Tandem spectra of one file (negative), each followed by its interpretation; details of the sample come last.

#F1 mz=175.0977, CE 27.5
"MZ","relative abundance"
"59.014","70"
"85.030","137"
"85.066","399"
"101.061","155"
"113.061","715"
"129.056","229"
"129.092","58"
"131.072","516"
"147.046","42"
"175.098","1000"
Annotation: The ion is C8H15O4-. Confidence 1.00.
Assigned peaks: m/z 175.098 C8H15O4- (precursor) | m/z 131.072 C6H11O3- (loss of C2H4O) | m/z 129.092 C7H13O2- (loss of CH2O2) | m/z 129.056 C6H9O3- (loss of C2H6O) | m/z 113.061 C6H9O2- (loss of C2H6O2) | m/z 101.061 C5H9O2- (loss of C3H6O2) | m/z 85.066 C5H9O- (loss of C3H6O3) | m/z 85.030 C4H5O2- (loss of C4H10O2) | m/z 59.014 C2H3O2-

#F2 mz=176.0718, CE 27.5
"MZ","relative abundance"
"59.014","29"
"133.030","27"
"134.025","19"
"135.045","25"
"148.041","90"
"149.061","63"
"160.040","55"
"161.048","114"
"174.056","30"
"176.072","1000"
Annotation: Likely formula C10H11NO2 ([M-H]-, ion C10H10NO2-). Confidence 0.95.
Assigned peaks: m/z 176.072 C10H10NO2- (precursor) | m/z 161.048 C9H7NO2-• | m/z 160.040 C9H6NO2- (loss of CH4) | m/z 149.061 C9H9O2- (loss of HCN) | m/z 148.041 C8H6NO2- (loss of C2H4) | m/z 135.045 C8H7O2- (loss of C2H3N) | m/z 134.025 C7H4NO2- (loss of C3H6) | m/z 133.030 C8H5O2- (loss of C2H5N) | m/z 59.014 C2H3O2-
Chance of each structure for C10H11NO2 [M-H]-: 1,2-Dehydrosalsolinol, CC1=NCCc2cc(O)c(O)cc21 20% | 3-methyl-3,4-dihydroisoquinoline-6,7-diol, CC1Cc2cc(O)c(O)cc2C=N1 7% | 4-(3,4-dihydro-2H-pyrrol-5-yl)benzene-1,2-diol, Oc1ccc(C2=NCCC2)cc1O 4% | something else 69%

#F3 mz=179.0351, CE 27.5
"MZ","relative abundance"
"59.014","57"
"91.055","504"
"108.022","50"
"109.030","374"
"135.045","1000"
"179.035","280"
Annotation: Likely formula C9H8O4 ([M-H]-, ion C9H7O4-). Confidence 0.94.
Assigned peaks: m/z 179.035 C9H7O4- (precursor) | m/z 135.045 C8H7O2- (loss of CO2) | m/z 109.030 C6H5O2- (loss of C3H2O2) | m/z 91.055 C7H7- (loss of C2O4) | m/z 59.014 C2H3O2-

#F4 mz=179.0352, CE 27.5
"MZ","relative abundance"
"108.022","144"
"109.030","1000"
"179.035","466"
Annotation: Likely formula C9H8O4 ([M-H]-, ion C9H7O4-). Confidence 0.99.
Assigned peaks: m/z 179.035 C9H7O4- (precursor) | m/z 109.030 C6H5O2- (loss of C3H2O2) | m/z 108.022 C6H4O2-•

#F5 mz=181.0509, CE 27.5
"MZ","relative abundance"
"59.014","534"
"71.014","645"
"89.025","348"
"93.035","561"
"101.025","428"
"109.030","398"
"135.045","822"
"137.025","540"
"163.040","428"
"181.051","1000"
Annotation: The ion is C9H9O4-. Confidence 0.92.
Assigned peaks: m/z 181.051 C9H9O4- (precursor) | m/z 163.040 C9H7O3- (loss of H2O) | m/z 137.025 C7H5O3- (loss of C2H4O) | m/z 135.045 C8H7O2- (loss of CH2O2) | m/z 109.030 C6H5O2- (loss of C3H4O2) | m/z 101.025 C4H5O3- (loss of C5H4O) | m/z 93.035 C6H5O- (loss of C3H4O3) | m/z 89.025 C3H5O3- (loss of C6H4O) | m/z 71.014 C3H3O2- | m/z 59.014 C2H3O2-

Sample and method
Species named by the depositors: Aconitum carmichaelii
Instrument: Q Exactive
Title: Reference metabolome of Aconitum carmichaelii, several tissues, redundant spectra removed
